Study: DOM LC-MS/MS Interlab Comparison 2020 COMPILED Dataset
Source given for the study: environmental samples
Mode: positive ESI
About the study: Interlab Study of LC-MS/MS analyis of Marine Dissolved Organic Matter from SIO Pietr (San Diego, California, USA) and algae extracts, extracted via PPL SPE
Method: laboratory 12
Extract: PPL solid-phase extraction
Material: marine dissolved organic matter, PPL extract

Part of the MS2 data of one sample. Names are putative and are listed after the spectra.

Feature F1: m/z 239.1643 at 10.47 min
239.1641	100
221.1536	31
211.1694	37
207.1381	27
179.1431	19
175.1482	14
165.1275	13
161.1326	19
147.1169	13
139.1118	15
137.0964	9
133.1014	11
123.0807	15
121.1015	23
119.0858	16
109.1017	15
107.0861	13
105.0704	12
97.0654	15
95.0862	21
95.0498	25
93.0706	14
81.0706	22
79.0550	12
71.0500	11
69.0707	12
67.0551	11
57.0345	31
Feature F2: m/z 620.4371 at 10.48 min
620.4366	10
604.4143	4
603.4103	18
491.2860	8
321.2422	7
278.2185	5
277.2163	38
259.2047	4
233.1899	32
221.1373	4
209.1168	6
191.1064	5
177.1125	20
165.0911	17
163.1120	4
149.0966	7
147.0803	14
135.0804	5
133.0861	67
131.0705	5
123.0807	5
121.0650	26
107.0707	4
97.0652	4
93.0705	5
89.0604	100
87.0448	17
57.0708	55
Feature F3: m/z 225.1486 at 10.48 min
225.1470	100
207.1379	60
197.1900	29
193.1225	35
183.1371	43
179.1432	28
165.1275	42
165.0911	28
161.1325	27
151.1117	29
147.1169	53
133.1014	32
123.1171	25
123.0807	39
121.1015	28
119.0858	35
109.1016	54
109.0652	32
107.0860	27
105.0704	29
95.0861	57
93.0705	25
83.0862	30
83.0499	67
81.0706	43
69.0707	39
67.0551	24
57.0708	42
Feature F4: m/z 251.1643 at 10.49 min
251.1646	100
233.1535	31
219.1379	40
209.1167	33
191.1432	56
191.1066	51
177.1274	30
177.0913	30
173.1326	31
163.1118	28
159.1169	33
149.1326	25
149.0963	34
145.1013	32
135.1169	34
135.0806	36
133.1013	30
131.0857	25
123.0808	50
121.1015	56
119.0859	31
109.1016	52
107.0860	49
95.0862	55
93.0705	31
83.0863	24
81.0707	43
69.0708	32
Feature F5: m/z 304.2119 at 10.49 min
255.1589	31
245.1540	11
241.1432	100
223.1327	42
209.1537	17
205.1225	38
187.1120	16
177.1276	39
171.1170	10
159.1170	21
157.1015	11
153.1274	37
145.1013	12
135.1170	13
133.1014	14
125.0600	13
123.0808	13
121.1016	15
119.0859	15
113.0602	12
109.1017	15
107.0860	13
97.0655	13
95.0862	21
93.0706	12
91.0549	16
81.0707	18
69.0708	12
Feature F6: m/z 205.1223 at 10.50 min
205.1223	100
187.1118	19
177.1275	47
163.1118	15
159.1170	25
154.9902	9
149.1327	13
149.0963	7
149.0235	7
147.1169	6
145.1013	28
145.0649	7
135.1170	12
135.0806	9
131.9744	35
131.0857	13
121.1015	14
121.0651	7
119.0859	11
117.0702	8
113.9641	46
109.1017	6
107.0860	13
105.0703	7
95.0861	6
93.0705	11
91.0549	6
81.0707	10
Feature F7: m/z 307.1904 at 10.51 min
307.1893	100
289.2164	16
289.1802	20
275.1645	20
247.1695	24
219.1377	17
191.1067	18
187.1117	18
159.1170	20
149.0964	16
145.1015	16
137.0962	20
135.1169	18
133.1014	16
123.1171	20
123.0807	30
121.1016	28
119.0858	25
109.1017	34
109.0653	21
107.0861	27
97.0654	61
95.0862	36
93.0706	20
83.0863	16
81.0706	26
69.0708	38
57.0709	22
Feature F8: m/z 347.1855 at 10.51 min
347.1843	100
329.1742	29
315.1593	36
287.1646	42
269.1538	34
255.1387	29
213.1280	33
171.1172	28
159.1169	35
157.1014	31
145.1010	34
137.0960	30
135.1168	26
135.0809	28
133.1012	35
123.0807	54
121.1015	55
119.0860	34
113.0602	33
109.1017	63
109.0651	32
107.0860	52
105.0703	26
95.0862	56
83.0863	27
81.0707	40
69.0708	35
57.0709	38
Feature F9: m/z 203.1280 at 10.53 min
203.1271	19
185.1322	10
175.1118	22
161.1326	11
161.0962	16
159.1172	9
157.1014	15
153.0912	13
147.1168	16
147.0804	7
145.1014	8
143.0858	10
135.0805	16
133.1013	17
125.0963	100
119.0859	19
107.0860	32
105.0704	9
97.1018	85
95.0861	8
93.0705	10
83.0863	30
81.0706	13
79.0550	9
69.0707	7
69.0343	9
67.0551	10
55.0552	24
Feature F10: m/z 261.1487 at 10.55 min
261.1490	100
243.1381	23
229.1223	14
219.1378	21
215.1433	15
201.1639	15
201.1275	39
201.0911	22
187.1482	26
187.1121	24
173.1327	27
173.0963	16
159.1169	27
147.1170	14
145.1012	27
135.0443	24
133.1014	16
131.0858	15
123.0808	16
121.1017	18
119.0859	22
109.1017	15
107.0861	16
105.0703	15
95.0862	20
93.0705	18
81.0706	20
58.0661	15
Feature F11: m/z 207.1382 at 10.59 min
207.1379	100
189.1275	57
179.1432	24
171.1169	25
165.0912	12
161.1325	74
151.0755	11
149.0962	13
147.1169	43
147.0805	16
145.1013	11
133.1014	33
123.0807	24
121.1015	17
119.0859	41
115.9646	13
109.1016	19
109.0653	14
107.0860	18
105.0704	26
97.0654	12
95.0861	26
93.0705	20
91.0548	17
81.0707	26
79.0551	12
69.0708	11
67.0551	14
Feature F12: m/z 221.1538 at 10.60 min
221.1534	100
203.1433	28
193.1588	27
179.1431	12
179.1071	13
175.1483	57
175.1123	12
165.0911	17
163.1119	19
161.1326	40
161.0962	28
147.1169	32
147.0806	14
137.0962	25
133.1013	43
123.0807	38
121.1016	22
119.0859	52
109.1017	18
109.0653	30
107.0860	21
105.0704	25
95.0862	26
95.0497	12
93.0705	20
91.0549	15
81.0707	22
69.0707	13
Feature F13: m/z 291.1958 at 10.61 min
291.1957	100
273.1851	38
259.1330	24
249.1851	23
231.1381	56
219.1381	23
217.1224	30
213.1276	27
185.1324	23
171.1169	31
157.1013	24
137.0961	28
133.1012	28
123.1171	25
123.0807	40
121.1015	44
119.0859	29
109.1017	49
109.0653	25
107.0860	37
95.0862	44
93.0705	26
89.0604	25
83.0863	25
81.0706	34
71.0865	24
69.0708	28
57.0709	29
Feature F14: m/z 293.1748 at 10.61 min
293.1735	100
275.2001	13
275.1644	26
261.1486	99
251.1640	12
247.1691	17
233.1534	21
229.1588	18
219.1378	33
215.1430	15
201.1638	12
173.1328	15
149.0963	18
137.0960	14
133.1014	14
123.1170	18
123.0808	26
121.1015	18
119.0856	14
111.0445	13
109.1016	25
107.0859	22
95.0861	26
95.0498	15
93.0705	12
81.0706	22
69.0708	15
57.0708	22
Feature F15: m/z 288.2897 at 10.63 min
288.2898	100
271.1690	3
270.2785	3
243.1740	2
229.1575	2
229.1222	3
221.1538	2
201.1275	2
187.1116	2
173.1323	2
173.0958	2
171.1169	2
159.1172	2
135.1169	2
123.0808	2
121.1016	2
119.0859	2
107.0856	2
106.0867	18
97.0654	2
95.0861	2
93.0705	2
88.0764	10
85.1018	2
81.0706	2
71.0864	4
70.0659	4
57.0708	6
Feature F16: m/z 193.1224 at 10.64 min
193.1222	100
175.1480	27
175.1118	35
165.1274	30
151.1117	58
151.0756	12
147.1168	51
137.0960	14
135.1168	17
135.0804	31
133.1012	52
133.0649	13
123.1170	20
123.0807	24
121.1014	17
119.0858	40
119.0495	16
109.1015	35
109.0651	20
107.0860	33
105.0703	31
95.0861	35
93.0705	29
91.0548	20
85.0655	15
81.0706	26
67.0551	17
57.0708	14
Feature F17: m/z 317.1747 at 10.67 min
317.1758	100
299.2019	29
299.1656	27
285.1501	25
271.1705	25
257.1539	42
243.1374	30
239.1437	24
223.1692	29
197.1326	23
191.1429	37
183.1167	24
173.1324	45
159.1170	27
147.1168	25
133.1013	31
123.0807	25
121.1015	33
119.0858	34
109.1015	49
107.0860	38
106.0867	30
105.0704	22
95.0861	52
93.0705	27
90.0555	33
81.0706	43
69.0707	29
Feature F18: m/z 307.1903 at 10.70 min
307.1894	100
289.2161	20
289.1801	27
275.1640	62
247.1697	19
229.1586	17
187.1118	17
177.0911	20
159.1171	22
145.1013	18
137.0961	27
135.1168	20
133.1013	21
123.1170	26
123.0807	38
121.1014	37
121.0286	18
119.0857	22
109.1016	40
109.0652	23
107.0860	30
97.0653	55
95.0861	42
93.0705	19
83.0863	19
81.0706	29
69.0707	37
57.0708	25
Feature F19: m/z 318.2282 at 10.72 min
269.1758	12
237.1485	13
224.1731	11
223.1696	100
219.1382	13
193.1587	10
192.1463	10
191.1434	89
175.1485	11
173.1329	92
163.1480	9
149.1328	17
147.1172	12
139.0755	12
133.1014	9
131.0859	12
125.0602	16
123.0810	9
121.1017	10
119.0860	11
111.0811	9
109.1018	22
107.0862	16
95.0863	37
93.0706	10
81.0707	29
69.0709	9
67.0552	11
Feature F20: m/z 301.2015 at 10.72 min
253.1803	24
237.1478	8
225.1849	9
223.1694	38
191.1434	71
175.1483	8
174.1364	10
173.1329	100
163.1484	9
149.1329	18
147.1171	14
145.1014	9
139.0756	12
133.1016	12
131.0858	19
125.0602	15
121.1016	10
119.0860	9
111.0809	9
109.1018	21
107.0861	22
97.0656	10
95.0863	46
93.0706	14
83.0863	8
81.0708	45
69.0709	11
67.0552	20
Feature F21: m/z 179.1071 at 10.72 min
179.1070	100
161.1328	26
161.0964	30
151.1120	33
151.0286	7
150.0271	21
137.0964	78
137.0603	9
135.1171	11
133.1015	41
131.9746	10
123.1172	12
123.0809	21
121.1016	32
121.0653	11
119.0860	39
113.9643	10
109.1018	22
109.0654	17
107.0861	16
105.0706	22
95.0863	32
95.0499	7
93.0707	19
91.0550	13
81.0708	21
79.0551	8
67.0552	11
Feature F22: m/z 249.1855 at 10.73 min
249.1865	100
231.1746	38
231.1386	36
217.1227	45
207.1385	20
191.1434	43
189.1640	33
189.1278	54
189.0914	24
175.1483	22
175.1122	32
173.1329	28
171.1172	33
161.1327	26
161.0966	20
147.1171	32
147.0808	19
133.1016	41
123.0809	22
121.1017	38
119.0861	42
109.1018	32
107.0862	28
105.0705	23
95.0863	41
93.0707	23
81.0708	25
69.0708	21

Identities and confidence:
F1 (239.1643): Composition C14H23O3+; not identified further. (p = 1.00).
Peak formulas, by exact mass: 239.1641 C14H23O3+ precursor; 221.1536 C14H21O2+ (H2O lost); 211.1694 C13H23O2+ (CO lost); 207.1381 C13H19O2+ (CH4O lost); 179.1431 C12H19O+ (C2H4O2 lost); 175.1482 C13H19+ (CH2O2 + H2O lost); 165.1275 C11H17O+ (C3H6O2 lost); 161.1326 C12H17+ (C2H6O3 lost); 147.1169 C11H15+ (C3H8O3 lost); 139.1118 C9H15O+; 137.0964 C9H13O+; 119.0858 C9H11+; 109.1017 C8H13+; 107.0861 C8H11+; 105.0704 C8H9+; 97.0654 C6H9O+; 95.0862 C7H11+; 95.0498 C6H7O+; 93.0706 C7H9+; 81.0706 C6H9+; 79.0550 C6H7+; 71.0500 C4H7O+; 69.0707 C5H9+; 67.0551 C5H7+; 57.0345 C3H5O+
F2 (620.4371): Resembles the [M+NH4]+ spectrum of Nonoxynol-9 (CCCCCCCCCc1ccc(OCCOCCOCCOCCOCCOCCOCCOCCOCCO)cc1, m/z 634.4525); the precursor differs by -CH2. So [M+NH4]+ of C32H58O10. Most simply one CH2 fewer (demethylated form or lower homolog), position undetermined. The formula is firmer than the structure.
Peak formulas, by exact mass: 620.4366 C32H62NO10+ precursor; 603.4103 C32H59O10+ (NH3 lost); 491.2860 C24H43O10+; 321.2422 C20H33O3+; 277.2163 C18H29O2+; 233.1899 C16H25O+; 191.1064 C12H15O2+; 177.1125 C8H17O4+; 165.0911 C10H13O2+; 163.1120 C11H15O+; 149.0966 C10H13O+; 147.0803 C10H11O+; 135.0804 C9H11O+; 131.0705 C6H11O3+; 121.0650 C8H9O+; 107.0707 C4H11O3+; 93.0705 C7H9+; 89.0604 C4H9O2+; 87.0448 C4H7O2+; 57.0708 C4H9+
F3 (225.1486): Formula only (level 4): C13H20O3, [M+H]+.
Peak formulas, by exact mass: 225.1470 C13H21O3+ precursor; 207.1379 C13H19O2+ (H2O lost); 193.1225 C12H17O2+ (CH4O lost); 179.1432 C12H19O+ (CH2O2 lost); 165.1275 C11H17O+ (C2H4O2 lost); 165.0911 C10H13O2+ (C3H8O lost); 161.1325 C12H17+ (CH2O2 + H2O lost); 151.1117 C10H15O+ (C3H6O2 lost); 147.1169 C11H15+ (C2H6O3 lost); 123.1171 C9H15+; 119.0858 C9H11+; 109.1016 C8H13+; 109.0652 C7H9O+; 107.0860 C8H11+; 105.0704 C8H9+; 95.0861 C7H11+; 93.0705 C7H9+; 83.0862 C6H11+; 83.0499 C5H7O+; 81.0706 C6H9+; 69.0707 C5H9+; 67.0551 C5H7+; 57.0708 C4H9+
F4 (251.1643): Level 3: related to the [M+H-H2O]+ ion of 2-Methyl-6-methylidene-9-propan-2-yl-11-oxatricyclo[6.2.1.01,5]undecan-8-ol, C=C1CC2(O)OC3(CC2C(C)C)C(C)CCC13, with +O2 (+31.9898 Da). Ion formula C15H23O3+. Suggests two more oxygens. The formula is firmer than the structure.
Peak formulas, by exact mass: 251.1646 C15H23O3+ precursor; 233.1535 C15H21O2+ (H2O lost); 191.1432 C13H19O+ (C2H4O2 lost); 191.1066 C12H15O2+ (C3H8O lost); 177.1274 C12H17O+ (C3H6O2 lost); 177.0913 C11H13O2+ (C4H10O lost); 173.1326 C13H17+ (C2H6O3 lost); 163.1118 C11H15O+ (C4H8O2 lost); 159.1169 C12H15+ (C3H8O3 lost); 149.1326 C11H17+; 149.0963 C10H13O+; 145.1013 C11H13+; 135.1169 C10H15+; 135.0806 C9H11O+; 131.0857 C10H11+; 119.0859 C9H11+; 109.1016 C8H13+; 107.0860 C8H11+; 95.0862 C7H11+; 93.0705 C7H9+; 83.0863 C6H11+; 81.0707 C6H9+; 69.0708 C5H9+
F5 (304.2119): C15H30NO5+; most likely C15H26O5 as [M+NH4]+. No structure assigned. (p = 0.92).
Peak formulas, by exact mass: 255.1589 C14H23O4+ (CH7NO lost); 241.1432 C13H21O4+ (C2H9NO lost); 223.1327 C13H19O3+ (C2H11NO2 lost); 209.1537 C13H21O2+ (C2H9NO3 lost); 205.1225 C13H17O2+ (C2H13NO3 lost); 187.1120 C13H15O+; 177.1276 C12H17O+; 171.1170 C13H15+; 159.1170 C12H15+; 157.1015 C12H13+; 153.1274 C10H17O+; 145.1013 C11H13+; 135.1170 C10H15+; 125.0600 C7H9O2+; 119.0859 C9H11+; 113.0602 C6H9O2+; 109.1017 C8H13+; 107.0860 C8H11+; 97.0655 C6H9O+; 95.0862 C7H11+; 93.0706 C7H9+; 91.0549 C7H7+; 81.0707 C6H9+; 69.0708 C5H9+
F6 (205.1223): Composition C13H17O2+; not identified further. (p = 1.00).
Peak formulas, by exact mass: 205.1223 C13H17O2+ precursor; 187.1118 C13H15O+ (H2O lost); 177.1275 C12H17O+ (CO lost); 163.1118 C11H15O+ (C2H2O lost); 159.1170 C12H15+ (CH2O2 lost); 149.1327 C11H17+ (C2O2 lost); 149.0963 C10H13O+ (C3H4O lost); 147.1169 C11H15+ (C2H2O2 lost); 145.1013 C11H13+ (C2H4O2 lost); 145.0649 C10H9O+ (C3H8O lost); 135.1170 C10H15+ (C3H2O2 lost); 135.0806 C9H11O+ (C4H6O lost); 131.0857 C10H11+ (C3H6O2 lost); 121.0651 C8H9O+ (C5H8O lost); 119.0859 C9H11+ (C4H6O2 lost); 117.0702 C9H9+ (C4H8O2 lost); 109.1017 C8H13+ (C5H4O2 lost); 107.0860 C8H11+ (C5H6O2 lost); 105.0703 C8H9+; 95.0861 C7H11+; 93.0705 C7H9+; 91.0549 C7H7+; 81.0707 C6H9+
F7 (307.1904): Unassigned.
F8 (347.1855): Composition C20H27O5+; not identified further.
Peak formulas, by exact mass: 347.1843 C20H27O5+ precursor; 329.1742 C20H25O4+ (H2O lost); 315.1593 C19H23O4+ (CH4O lost); 287.1646 C18H23O3+ (C2H4O2 lost); 269.1538 C18H21O2+ (C2H6O3 lost); 255.1387 C17H19O2+ (C3H8O3 lost); 213.1280 C15H17O+; 171.1172 C13H15+; 159.1169 C12H15+; 157.1014 C12H13+; 145.1010 C11H13+; 137.0960 C9H13O+; 135.1168 C10H15+; 135.0809 C9H11O+; 119.0860 C9H11+; 113.0602 C6H9O2+; 109.1017 C8H13+; 109.0651 C7H9O+; 107.0860 C8H11+; 105.0703 C8H9+; 95.0862 C7H11+; 83.0863 C6H11+; 81.0707 C6H9+; 69.0708 C5H9+; 57.0709 C4H9+
F9 (203.1280): Composition C10H19O4+; not identified further.
Peak formulas, by exact mass: 203.1271 C10H19O4+ precursor; 153.0912 C9H13O2+ (CH6O2 lost); 135.0805 C9H11O+ (CH8O3 lost); 125.0963 C8H13O+ (C2H6O3 lost); 119.0859 C9H11+ (CH8O4 lost); 107.0860 C8H11+ (C2H8O4 lost); 105.0704 C8H9+ (C2H10O4 lost); 97.1018 C7H13+; 95.0861 C7H11+; 93.0705 C7H9+; 83.0863 C6H11+; 81.0706 C6H9+; 79.0550 C6H7+; 69.0707 C5H9+; 69.0343 C4H5O+; 67.0551 C5H7+; 55.0552 C4H7+
F10 (261.1487): Composition C16H21O3+; not identified further. Possibly an in-source product of F14.
Peak formulas, by exact mass: 261.1490 C16H21O3+ precursor; 243.1381 C16H19O2+ (H2O lost); 229.1223 C15H17O2+ (CH4O lost); 219.1378 C14H19O2+ (C2H2O lost); 215.1433 C15H19O+ (CH2O2 lost); 201.1275 C14H17O+ (C2H4O2 lost); 201.0911 C13H13O2+ (C3H8O lost); 187.1482 C14H19+ (C2H2O3 lost); 187.1121 C13H15O+ (C3H6O2 lost); 173.1327 C13H17+ (C3H4O3 lost); 173.0963 C12H13O+ (C4H8O2 lost); 159.1169 C12H15+; 147.1170 C11H15+; 145.1012 C11H13+; 135.0443 C8H7O2+; 131.0858 C10H11+; 119.0859 C9H11+; 109.1017 C8H13+; 107.0861 C8H11+; 105.0703 C8H9+; 95.0862 C7H11+; 93.0705 C7H9+; 81.0706 C6H9+
F11 (207.1382): Composition C13H19O2+; not identified further.
Peak formulas, by exact mass: 207.1379 C13H19O2+ precursor; 189.1275 C13H17O+ (H2O lost); 179.1432 C12H19O+ (CO lost); 171.1169 C13H15+ (2 H2O lost); 165.0912 C10H13O2+ (C3H6 lost); 161.1325 C12H17+ (CH2O2 lost); 151.0755 C9H11O2+ (C4H8 lost); 149.0962 C10H13O+ (C3H6O lost); 147.1169 C11H15+ (C2H4O2 lost); 147.0805 C10H11O+ (C3H8O lost); 145.1013 C11H13+ (C2H6O2 lost); 119.0859 C9H11+ (C4H8O2 lost); 109.1016 C8H13+ (C5H6O2 lost); 109.0653 C7H9O+ (C6H10O lost); 107.0860 C8H11+; 105.0704 C8H9+; 97.0654 C6H9O+; 95.0861 C7H11+; 93.0705 C7H9+; 91.0548 C7H7+; 81.0707 C6H9+; 79.0551 C6H7+; 69.0708 C5H9+; 67.0551 C5H7+
F12 (221.1538): Composition C14H21O2+; not identified further. (p = 1.00).
Peak formulas, by exact mass: 221.1534 C14H21O2+ precursor; 203.1433 C14H19O+ (H2O lost); 193.1588 C13H21O+ (CO lost); 179.1431 C12H19O+ (C2H2O lost); 179.1071 C11H15O2+ (C3H6 lost); 175.1483 C13H19+ (CH2O2 lost); 175.1123 C12H15O+ (C2H6O lost); 165.0911 C10H13O2+ (C4H8 lost); 163.1119 C11H15O+ (C3H6O lost); 161.1326 C12H17+ (C2H4O2 lost); 161.0962 C11H13O+ (C3H8O lost); 147.1169 C11H15+ (C3H6O2 lost); 147.0806 C10H11O+ (C4H10O lost); 137.0962 C9H13O+ (C5H8O lost); 119.0859 C9H11+; 109.1017 C8H13+; 109.0653 C7H9O+; 107.0860 C8H11+; 105.0704 C8H9+; 95.0862 C7H11+; 95.0497 C6H7O+; 93.0705 C7H9+; 91.0549 C7H7+; 81.0707 C6H9+; 69.0707 C5H9+
F13 (291.1958): Composition C18H27O3+; not identified further. (p = 1.00).
Peak formulas, by exact mass: 291.1957 C18H27O3+ precursor; 273.1851 C18H25O2+ (H2O lost); 249.1851 C16H25O2+ (C2H2O lost); 231.1381 C15H19O2+ (C3H8O lost); 219.1381 C14H19O2+ (C4H8O lost); 217.1224 C14H17O2+ (C4H10O lost); 213.1276 C15H17O+ (C3H10O2 lost); 185.1324 C14H17+; 171.1169 C13H15+; 157.1013 C12H13+; 137.0961 C9H13O+; 123.1171 C9H15+; 119.0859 C9H11+; 109.1017 C8H13+; 109.0653 C7H9O+; 107.0860 C8H11+; 95.0862 C7H11+; 93.0705 C7H9+; 83.0863 C6H11+; 81.0706 C6H9+; 71.0865 C5H11+; 69.0708 C5H9+; 57.0709 C4H9+
F14 (293.1748): No confident match or formula.
F15 (288.2897): Composition C17H38NO2+; not identified further.
Candidates for C17H34O2 [M+NH4]+, with the chance of each: 0.24 Methyl hexadecanoate, CCCCCCCCCCCCCCCC(=O)OC; 0.10 FA 17:0, CCCCCCCCCCCCCCCCC(=O)O; 0.66 other
Peak formulas, by exact mass: 288.2898 C17H38NO2+ precursor; 135.1169 C10H15+; 107.0856 C8H11+; 106.0867 C4H12NO2+; 97.0654 C6H9O+; 95.0861 C7H11+; 93.0705 C7H9+; 88.0764 C4H10NO+; 85.1018 C6H13+; 81.0706 C6H9+; 71.0864 C5H11+; 70.0659 C4H8N+; 57.0708 C4H9+
F16 (193.1224): Composition C12H17O2+; not identified further.
Peak formulas, by exact mass: 193.1222 C12H17O2+ precursor; 175.1118 C12H15O+ (H2O lost); 165.1274 C11H17O+ (CO lost); 151.1117 C10H15O+ (C2H2O lost); 151.0756 C9H11O2+ (C3H6 lost); 147.1168 C11H15+ (CH2O2 lost); 137.0960 C9H13O+ (C3H4O lost); 135.1168 C10H15+ (C2H2O2 lost); 135.0804 C9H11O+ (C3H6O lost); 133.0649 C9H9O+ (C3H8O lost); 123.1170 C9H15+ (C3H2O2 lost); 119.0858 C9H11+ (C3H6O2 lost); 119.0495 C8H7O+ (C4H10O lost); 109.1015 C8H13+ (C4H4O2 lost); 109.0651 C7H9O+ (C5H8O lost); 107.0860 C8H11+ (C4H6O2 lost); 105.0703 C8H9+ (C4H8O2 lost); 95.0861 C7H11+ (C5H6O2 lost); 93.0705 C7H9+; 91.0548 C7H7+; 85.0655 C5H9O+; 81.0706 C6H9+; 67.0551 C5H7+; 57.0708 C4H9+
F17 (317.1747): Composition C19H25O4+; not identified further. (p = 0.99).
Candidates for C19H24O4 [M+H]+, with the chance of each: 0.18 gibberellin A9, C=C1CC23CC1CCC2C12CCCC(C)(C(=O)O1)C2C3C(=O)O; 0.82 other
Peak formulas, by exact mass: 317.1758 C19H25O4+ precursor; 299.1656 C19H23O3+ (H2O lost); 285.1501 C18H21O3+ (CH4O lost); 271.1705 C18H23O2+ (CH2O2 lost); 257.1539 C17H21O2+ (C2H4O2 lost); 239.1437 C17H19O+ (C2H6O3 lost); 197.1326 C15H17+; 191.1429 C13H19O+; 183.1167 C14H15+; 173.1324 C13H17+; 159.1170 C12H15+; 147.1168 C11H15+; 119.0858 C9H11+; 109.1015 C8H13+; 107.0860 C8H11+; 105.0704 C8H9+; 95.0861 C7H11+; 93.0705 C7H9+; 81.0706 C6H9+; 69.0707 C5H9+
F18 (307.1903): No confident match or formula.
F19 (318.2282): C16H32NO5+; most likely C16H28O5 as [M+NH4]+. No structure assigned. (p = 0.97).
Peak formulas, by exact mass: 269.1758 C15H25O4+ (CH7NO lost); 237.1485 C14H21O3+ (C2H11NO2 lost); 223.1696 C14H23O2+ (C2H9NO3 lost); 219.1382 C14H19O2+ (C2H13NO3 lost); 193.1587 C13H21O+; 191.1434 C13H19O+; 175.1485 C13H19+; 173.1329 C13H17+; 163.1480 C12H19+; 149.1328 C11H17+; 147.1172 C11H15+; 139.0755 C8H11O2+; 131.0859 C10H11+; 125.0602 C7H9O2+; 119.0860 C9H11+; 111.0811 C7H11O+; 109.1018 C8H13+; 107.0862 C8H11+; 95.0863 C7H11+; 93.0706 C7H9+; 81.0707 C6H9+; 69.0709 C5H9+; 67.0552 C5H7+
F20 (301.2015): C16H29O5+; most likely C16H28O5 as [M+H]+. No structure assigned. (p = 0.95).
Peak formulas, by exact mass: 253.1803 C15H25O3+ (CH4O2 lost); 225.1849 C14H25O2+ (C2H4O3 lost); 223.1694 C14H23O2+ (C2H6O3 lost); 191.1434 C13H19O+; 175.1483 C13H19+; 173.1329 C13H17+; 163.1484 C12H19+; 149.1329 C11H17+; 147.1171 C11H15+; 145.1014 C11H13+; 139.0756 C8H11O2+; 131.0858 C10H11+; 125.0602 C7H9O2+; 119.0860 C9H11+; 111.0809 C7H11O+; 109.1018 C8H13+; 107.0861 C8H11+; 97.0656 C6H9O+; 95.0863 C7H11+; 93.0706 C7H9+; 83.0863 C6H11+; 81.0708 C6H9+; 69.0709 C5H9+; 67.0552 C5H7+
F21 (179.1071): Composition C11H15O2+; not identified further. Possibly formed in the source. (p = 1.00).
Peak formulas, by exact mass: 179.1070 C11H15O2+ precursor; 161.0964 C11H13O+ (H2O lost); 151.1120 C10H15O+ (CO lost); 137.0964 C9H13O+ (C2H2O lost); 137.0603 C8H9O2+ (C3H6 lost); 135.1171 C10H15+ (CO2 lost); 123.1172 C9H15+ (C2O2 lost); 121.0653 C8H9O+ (C3H6O lost); 119.0860 C9H11+ (C2H4O2 lost); 109.1018 C8H13+ (C3H2O2 lost); 109.0654 C7H9O+ (C4H6O lost); 107.0861 C8H11+ (C3H4O2 lost); 105.0706 C8H9+ (C3H6O2 lost); 95.0863 C7H11+ (C4H4O2 lost); 95.0499 C6H7O+ (C5H8O lost); 93.0707 C7H9+ (C4H6O2 lost); 91.0550 C7H7+ (C4H8O2 lost); 81.0708 C6H9+ (C5H6O2 lost); 79.0551 C6H7+; 67.0552 C5H7+
F22 (249.1855): Composition C16H25O2+; not identified further.
Peak formulas, by exact mass: 249.1865 C16H25O2+ precursor; 231.1746 C16H23O+ (H2O lost); 207.1385 C13H19O2+ (C3H6 lost); 191.1434 C13H19O+ (C3H6O lost); 189.1640 C14H21+ (C2H4O2 lost); 189.1278 C13H17O+ (C3H8O lost); 175.1483 C13H19+ (C3H6O2 lost); 175.1122 C12H15O+ (C4H10O lost); 173.1329 C13H17+ (C3H8O2 lost); 171.1172 C13H15+ (C3H10O2 lost); 161.1327 C12H17+ (C4H8O2 lost); 161.0966 C11H13O+ (C5H12O lost); 147.1171 C11H15+; 147.0808 C10H11O+; 119.0861 C9H11+; 109.1018 C8H13+; 107.0862 C8H11+; 105.0705 C8H9+; 95.0863 C7H11+; 93.0707 C7H9+; 81.0708 C6H9+; 69.0708 C5H9+
